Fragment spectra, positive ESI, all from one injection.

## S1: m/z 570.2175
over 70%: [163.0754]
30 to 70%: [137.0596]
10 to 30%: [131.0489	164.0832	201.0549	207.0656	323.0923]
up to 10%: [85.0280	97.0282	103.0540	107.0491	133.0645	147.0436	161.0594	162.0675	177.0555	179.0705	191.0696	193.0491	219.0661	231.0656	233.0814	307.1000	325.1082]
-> Ion C26H36NO13+, likely [M+NH4]+ of C26H32O13; structure open. Elutes at 248 s.
Peaks:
- 233.0814 C13H13O4+
- 231.0656 C13H11O4+
- 207.0656 C11H11O4+
- 201.0549 C12H9O3+
- 193.0491 C10H9O4+
- 191.0696 C11H11O3+
- 179.0705 C10H11O3+
- 164.0832 C10H12O2+•
- 163.0754 C10H11O2+
- 161.0594 C10H9O2+
- 147.0436 C9H7O2+
- 137.0596 C8H9O2+
- 131.0489 C9H7O+
- 107.0491 C7H7O+
- 103.0540 C8H7+
- 85.0280 C4H5O2+

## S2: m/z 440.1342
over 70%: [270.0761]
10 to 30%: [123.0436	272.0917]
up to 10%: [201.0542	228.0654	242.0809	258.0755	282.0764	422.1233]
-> The ion is C23H22NO8+. Elutes at 255 s.
Peaks:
- 422.1233 C23H20NO7+
- 272.0917 C15H14NO4+
- 270.0761 C15H12NO4+
- 242.0809 C14H12NO3+
- 201.0542 C12H9O3+
- 123.0436 C7H7O2+

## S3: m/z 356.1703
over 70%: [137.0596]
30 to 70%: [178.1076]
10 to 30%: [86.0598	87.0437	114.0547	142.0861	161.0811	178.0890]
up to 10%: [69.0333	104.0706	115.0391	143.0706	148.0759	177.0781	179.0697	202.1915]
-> The ion is C17H26NO7+. Elutes at 256 s.
Peaks:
- 179.0697 C10H11O3+
- 178.1076 C7H16NO4+
- 161.0811 C7H13O4+
- 148.0759 C9H10NO+
- 143.0706 C7H11O3+
- 142.0861 C7H12NO2+
- 137.0596 C8H9O2+
- 115.0391 C5H7O3+
- 114.0547 C5H8NO2+
- 104.0706 C4H10NO2+
- 87.0437 C4H7O2+
- 86.0598 C4H8NO+
- 69.0333 C4H5O+

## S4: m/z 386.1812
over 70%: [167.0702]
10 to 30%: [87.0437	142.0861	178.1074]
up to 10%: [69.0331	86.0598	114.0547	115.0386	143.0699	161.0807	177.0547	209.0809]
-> The ion is C18H28NO8+. Likely class: Phenols. Elutes at 257 s.
Peaks:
- 209.0809 C11H13O4+
- 178.1074 C7H16NO4+
- 177.0547 C10H9O3+
- 167.0702 C9H11O3+
- 161.0807 C7H13O4+
- 142.0861 C7H12NO2+
- 114.0547 C5H8NO2+
- 87.0437 C4H7O2+
- 69.0331 C4H5O+

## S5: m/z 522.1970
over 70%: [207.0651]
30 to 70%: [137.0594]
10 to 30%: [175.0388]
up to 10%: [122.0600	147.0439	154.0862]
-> The ion is C25H32NO11+. Elutes at 260 s.
Peaks:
- 207.0651 C11H11O4+
- 175.0388 C10H7O3+
- 154.0862 C8H12NO2+
- 147.0439 C9H7O2+
- 137.0594 C8H9O2+
- 122.0600 C7H8NO+

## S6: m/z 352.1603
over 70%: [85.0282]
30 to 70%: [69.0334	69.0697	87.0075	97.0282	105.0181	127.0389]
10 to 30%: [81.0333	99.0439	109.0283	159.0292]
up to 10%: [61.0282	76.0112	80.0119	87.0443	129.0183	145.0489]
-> The ion is C14H26NO9+. Elutes at 265 s.
Peaks:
- 159.0292 C6H7O5+
- 145.0489 C6H9O4+
- 129.0183 C5H5O4+
- 127.0389 C6H7O3+
- 109.0283 C6H5O2+
- 105.0181 C3H5O4+
- 99.0439 C5H7O2+
- 97.0282 C5H5O2+
- 87.0443 C4H7O2+
- 87.0075 C3H3O3+
- 85.0282 C4H5O2+
- 81.0333 C5H5O+
- 69.0697 C5H9+
- 69.0334 C4H5O+
- 61.0282 C2H5O2+

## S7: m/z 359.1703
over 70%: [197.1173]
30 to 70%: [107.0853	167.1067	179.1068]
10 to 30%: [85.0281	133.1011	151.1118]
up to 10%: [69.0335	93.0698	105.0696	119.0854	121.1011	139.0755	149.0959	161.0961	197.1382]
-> Ion C17H27O8+, likely [M+H]+ of C17H26O8; structure open. Elutes at 267 s.
Peaks:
- 197.1173 C11H17O3+
- 179.1068 C11H15O2+
- 167.1067 C10H15O2+
- 161.0961 C11H13O+
- 151.1118 C10H15O+
- 149.0959 C10H13O+
- 139.0755 C8H11O2+
- 133.1011 C10H13+
- 121.1011 C9H13+
- 119.0854 C9H11+
- 107.0853 C8H11+
- 93.0698 C7H9+
- 85.0281 C4H5O2+
- 69.0335 C4H5O+

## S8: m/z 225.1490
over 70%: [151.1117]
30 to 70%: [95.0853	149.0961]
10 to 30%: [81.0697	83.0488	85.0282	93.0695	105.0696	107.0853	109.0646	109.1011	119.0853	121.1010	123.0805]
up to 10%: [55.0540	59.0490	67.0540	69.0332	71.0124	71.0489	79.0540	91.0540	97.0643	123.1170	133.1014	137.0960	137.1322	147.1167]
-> Ion C13H21O3+, likely [M+H]+ of C13H20O3; structure open. Elutes at 268 s.
Peaks:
- 151.1117 C10H15O+
- 149.0961 C10H13O+
- 147.1167 C11H15+
- 137.1322 C10H17+
- 137.0960 C9H13O+
- 133.1014 C10H13+
- 123.1170 C9H15+
- 123.0805 C8H11O+
- 121.1010 C9H13+
- 119.0853 C9H11+
- 109.1011 C8H13+
- 109.0646 C7H9O+
- 107.0853 C8H11+
- 105.0696 C8H9+
- 97.0643 C6H9O+
- 95.0853 C7H11+
- 93.0695 C7H9+
- 91.0540 C7H7+
- 85.0282 C4H5O2+
- 83.0488 C5H7O+
- 81.0697 C6H9+
- 79.0540 C6H7+
- 71.0489 C4H7O+
- 71.0124 C3H3O2+
- 69.0332 C4H5O+
- 67.0540 C5H7+
- 59.0490 C3H7O+
- 55.0540 C4H7+

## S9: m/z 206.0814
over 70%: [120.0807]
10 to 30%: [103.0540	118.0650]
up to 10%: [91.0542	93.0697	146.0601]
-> The ion is C11H12NO3+. Elutes at 272 s.
Peaks:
- 146.0601 C9H8NO+
- 120.0807 C8H10N+
- 118.0650 C8H8N+
- 103.0540 C8H7+
- 93.0697 C7H9+
- 91.0542 C7H7+
Ranked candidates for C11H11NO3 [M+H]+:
- 3-(2,3-dihydroindol-1-yl)-3-oxopropanoic acid, O=C(O)CC(=O)N1CCc2ccccc21 (0.12)
- O=C(O)CC(=O)NC=Cc1ccccc1 (in silico) (0.03)
- not listed (0.85)

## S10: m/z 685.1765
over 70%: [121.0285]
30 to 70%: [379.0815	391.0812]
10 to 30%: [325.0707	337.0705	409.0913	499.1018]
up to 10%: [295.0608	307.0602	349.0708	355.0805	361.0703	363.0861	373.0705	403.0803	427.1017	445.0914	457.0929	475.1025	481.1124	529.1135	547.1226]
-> Ion C33H33O16+, likely [M+H]+ of C33H32O16; structure open. Elutes at 273 s.
Peaks:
- 547.1226 C29H23O11+
- 481.1124 C25H21O10+
- 445.0914 C25H17O8+
- 427.1017 C22H19O9+
- 409.0913 C22H17O8+
- 391.0812 C22H15O7+
- 379.0815 C21H15O7+
- 373.0705 C22H13O6+
- 361.0703 C21H13O6+
- 355.0805 C19H15O7+
- 349.0708 C20H13O6+
- 337.0705 C19H13O6+
- 325.0707 C18H13O6+
- 307.0602 C18H11O5+
- 121.0285 C7H5O2+
Ranked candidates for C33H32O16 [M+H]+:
- O=C(OC1C(c2c(O)c(C3OCC(O)C(O)C3O)c(O)c3c(=O)cc(-c4ccc(O)cc4)oc23)OC(CO)C(O)C1O)c1ccc(O)cc1 (in silico) (0.08)
- O=C(OC1C(c2c(O)c(C3OCC(O)C(O)C3O)c3oc(-c4ccc(O)cc4)cc(=O)c3c2O)OC(CO)C(O)C1O)c1ccc(O)cc1 (in silico) (0.04)
- not listed (0.88)

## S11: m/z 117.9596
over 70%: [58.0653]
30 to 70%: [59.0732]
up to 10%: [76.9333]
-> Unknown. Elutes at 273 s.

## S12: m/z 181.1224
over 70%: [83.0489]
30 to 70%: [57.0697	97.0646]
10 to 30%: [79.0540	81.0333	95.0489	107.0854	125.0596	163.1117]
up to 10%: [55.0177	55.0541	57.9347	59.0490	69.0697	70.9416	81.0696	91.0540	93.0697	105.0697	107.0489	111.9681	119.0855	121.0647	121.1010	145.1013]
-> Ion C11H17O2+, likely [M+H]+ of C11H16O2; structure open. Elutes at 274 s.
Peaks:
- 163.1117 C11H15O+
- 145.1013 C11H13+
- 125.0596 C7H9O2+
- 121.1010 C9H13+
- 107.0854 C8H11+
- 105.0697 C8H9+
- 97.0646 C6H9O+
- 95.0489 C6H7O+
- 93.0697 C7H9+
- 91.0540 C7H7+
- 83.0489 C5H7O+
- 81.0696 C6H9+
- 81.0333 C5H5O+
- 79.0540 C6H7+
- 69.0697 C5H9+
- 59.0490 C3H7O+
- 57.0697 C4H9+
- 55.0541 C4H7+
- 55.0177 C3H3O+

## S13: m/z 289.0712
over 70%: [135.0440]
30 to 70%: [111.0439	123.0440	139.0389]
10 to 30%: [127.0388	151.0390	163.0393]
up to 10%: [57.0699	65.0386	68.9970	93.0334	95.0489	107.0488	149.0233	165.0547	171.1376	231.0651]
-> Ion C15H13O6+, likely [M+H]+ of C15H12O6; structure open. Elutes at 276 s.
Peaks:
- 231.0651 C13H11O4+
- 165.0547 C9H9O3+
- 163.0393 C9H7O3+
- 151.0390 C8H7O3+
- 149.0233 C8H5O3+
- 139.0389 C7H7O3+
- 135.0440 C8H7O2+
- 127.0388 C6H7O3+
- 123.0440 C7H7O2+
- 111.0439 C6H7O2+
- 107.0488 C7H7O+
- 93.0334 C6H5O+
Ranked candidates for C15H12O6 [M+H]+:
- 2-(3,4-dihydroxyphenyl)-2H-chromene-3,5,7-triol, OC1=Cc2c(O)cc(O)cc2OC1c1ccc(O)c(O)c1 (0.12)
- Oc1ccc2c(c1)OC1c3c(O)cc(O)cc3OC2C1O (0.06)
- 2-(2,6-dihydroxyphenyl)-5,7-dihydroxy-4H-chromen-3-one, O=C1Cc2c(O)cc(O)cc2OC1c1c(O)cccc1O (0.05)
- not listed (0.77)

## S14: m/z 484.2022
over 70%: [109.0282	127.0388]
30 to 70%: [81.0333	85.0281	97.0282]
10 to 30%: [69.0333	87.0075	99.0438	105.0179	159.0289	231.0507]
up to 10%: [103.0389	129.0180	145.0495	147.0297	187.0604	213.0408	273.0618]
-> Ion C19H34NO13+, likely [M+NH4]+ of C19H30O13; structure open. Elutes at 284 s.
Peaks:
- 187.0604 C8H11O5+
- 159.0289 C6H7O5+
- 145.0495 C6H9O4+
- 129.0180 C5H5O4+
- 127.0388 C6H7O3+
- 109.0282 C6H5O2+
- 105.0179 C3H5O4+
- 103.0389 C4H7O3+
- 99.0438 C5H7O2+
- 97.0282 C5H5O2+
- 87.0075 C3H3O3+
- 85.0281 C4H5O2+
- 81.0333 C5H5O+
- 69.0333 C4H5O+

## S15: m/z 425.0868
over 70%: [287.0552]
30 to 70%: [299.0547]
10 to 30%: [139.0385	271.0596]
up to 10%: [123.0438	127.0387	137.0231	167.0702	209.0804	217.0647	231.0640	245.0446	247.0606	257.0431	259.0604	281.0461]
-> The ion is C22H17O9+. Elutes at 287 s.
Peaks:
- 299.0547 C16H11O6+
- 287.0552 C15H11O6+
- 271.0596 C15H11O5+
- 259.0604 C14H11O5+
- 247.0606 C13H11O5+
- 139.0385 C7H7O3+
- 123.0438 C7H7O2+

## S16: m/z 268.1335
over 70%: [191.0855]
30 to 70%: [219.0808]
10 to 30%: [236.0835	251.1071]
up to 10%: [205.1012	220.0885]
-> The ion is C17H18NO2+. Likely class: Aporphines. Elutes at 288 s.
Peaks:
- 251.1071 C17H15O2+
- 236.0835 C16H12O2+•
- 219.0808 C16H11O+
- 191.0855 C15H11+

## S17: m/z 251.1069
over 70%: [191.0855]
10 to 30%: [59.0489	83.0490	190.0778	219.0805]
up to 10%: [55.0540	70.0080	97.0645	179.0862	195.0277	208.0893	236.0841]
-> The ion is C17H15O2+. Elutes at 288 s.
Peaks:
- 219.0805 C16H11O+
- 191.0855 C15H11+
- 190.0778 C15H10+•
- 97.0645 C6H9O+
- 83.0490 C5H7O+
- 59.0489 C3H7O+
- 55.0540 C4H7+

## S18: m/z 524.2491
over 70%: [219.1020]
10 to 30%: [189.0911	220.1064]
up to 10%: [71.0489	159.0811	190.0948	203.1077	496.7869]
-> Ion C26H38NO10+, likely [M+NH4]+ of C26H34O10; structure open. Elutes at 301 s.
Peaks:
- 219.1020 C13H15O3+
- 189.0911 C12H13O2+
- 159.0811 C11H11O+
- 71.0489 C4H7O+
Ranked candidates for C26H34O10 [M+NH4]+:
- Aviculin, COc1cc(C2c3cc(O)c(OC)cc3CC(CO)C2COC2OC(C)C(O)C(O)C2O)ccc1O (0.30)
- COc1cc(C2c3cc(O)c(OC)cc3CC(COC3OC(C)C(O)C(O)C3O)C2CO)ccc1O (in silico) (0.06)
- not listed (0.64)

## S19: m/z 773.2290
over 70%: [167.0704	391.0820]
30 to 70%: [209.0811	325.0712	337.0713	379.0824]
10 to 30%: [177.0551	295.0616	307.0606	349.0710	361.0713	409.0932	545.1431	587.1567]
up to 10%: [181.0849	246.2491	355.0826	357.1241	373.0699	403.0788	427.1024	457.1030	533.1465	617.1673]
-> Ion C37H41O18+, likely [M+H]+ of C37H40O18; structure open. Likely class: Flavonoids. Elutes at 303 s.
Peaks:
- 545.1431 C30H25O10+
- 457.1030 C12H25O18+
- 427.1024 C22H19O9+
- 391.0820 C22H15O7+
- 373.0699 C22H13O6+
- 361.0713 C21H13O6+
- 349.0710 C20H13O6+
- 337.0713 C19H13O6+
- 325.0712 C18H13O6+
- 307.0606 C18H11O5+
- 209.0811 C11H13O4+
- 177.0551 C10H9O3+
- 167.0704 C9H11O3+
Ranked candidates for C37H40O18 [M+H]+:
- COc1cc(CCC(=O)OC2C(c3c(O)c(C4OC(CO)C(O)C(O)C4O)c(O)c4c(=O)cc(-c5ccc(O)cc5)oc34)OCC(O)C2O)cc(OC)c1O (in silico) (0.10)
- COc1cc(CCC(=O)OC2C(c3c(O)c(C4OC(CO)C(O)C(O)C4O)c4oc(-c5ccc(O)cc5)cc(=O)c4c3O)OCC(O)C2O)cc(OC)c1O (in silico) (0.03)
- not listed (0.87)

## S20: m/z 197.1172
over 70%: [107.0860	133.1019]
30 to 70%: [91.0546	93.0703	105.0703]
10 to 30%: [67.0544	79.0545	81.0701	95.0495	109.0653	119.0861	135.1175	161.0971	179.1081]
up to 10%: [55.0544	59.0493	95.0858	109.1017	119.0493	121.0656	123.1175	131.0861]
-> Ion C11H17O3+, likely [M+H]+ of C11H16O3; structure open. Elutes at 316 s.
Peaks:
- 135.1175 C10H15+
- 133.1019 C10H13+
- 123.1175 C9H15+
- 121.0656 C8H9O+
- 119.0861 C9H11+
- 109.1017 C8H13+
- 109.0653 C7H9O+
- 107.0860 C8H11+
- 105.0703 C8H9+
- 95.0858 C7H11+
- 95.0495 C6H7O+
- 93.0703 C7H9+
- 91.0546 C7H7+
- 81.0701 C6H9+
- 79.0545 C6H7+
- 67.0544 C5H7+
- 59.0493 C3H7O+
- 55.0544 C4H7+
Ranked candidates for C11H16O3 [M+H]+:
- Loliolide, CC1(C)CC(O)CC2(C)OC(=O)C=C12 (0.28)
- 9-ethyl-8-hydroxy-4-oxatricyclo[5.2.1.02,6]decan-3-one, CCC1C(O)C2CC1C1C(=O)OCC21 (0.09)
- 8-hydroxy-5,5-dimethyl-4-oxatricyclo[5.2.1.02,6]decan-3-one, CC1(C)OC(=O)C2C3CC(O)C(C3)C21 (0.07)
- 8-ethyl-9-hydroxy-4-oxatricyclo[5.2.1.02,6]decan-3-one, CCC1C(O)C2CC1C1COC(=O)C21 (0.06)
- not listed (0.50)

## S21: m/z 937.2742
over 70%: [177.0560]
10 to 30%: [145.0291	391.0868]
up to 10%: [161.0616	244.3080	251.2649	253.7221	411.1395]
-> Not annotated. Elutes at 318 s.

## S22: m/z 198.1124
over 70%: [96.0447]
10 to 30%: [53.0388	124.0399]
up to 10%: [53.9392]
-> The ion is C10H16NO3+. Elutes at 320 s.
Peaks:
- 124.0399 C6H6NO2+
- 96.0447 C5H6NO+
- 53.0388 C4H5+

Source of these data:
Sample origin: Piper
MS platform: Orbitrap ID-X
Preparation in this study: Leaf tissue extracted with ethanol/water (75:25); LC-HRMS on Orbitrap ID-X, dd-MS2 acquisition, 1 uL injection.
Extract: ethanol/water 75:25
Method: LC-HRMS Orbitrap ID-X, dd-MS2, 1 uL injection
Material: leaf
Dataset: Piper Plants LC-HRMS Screening
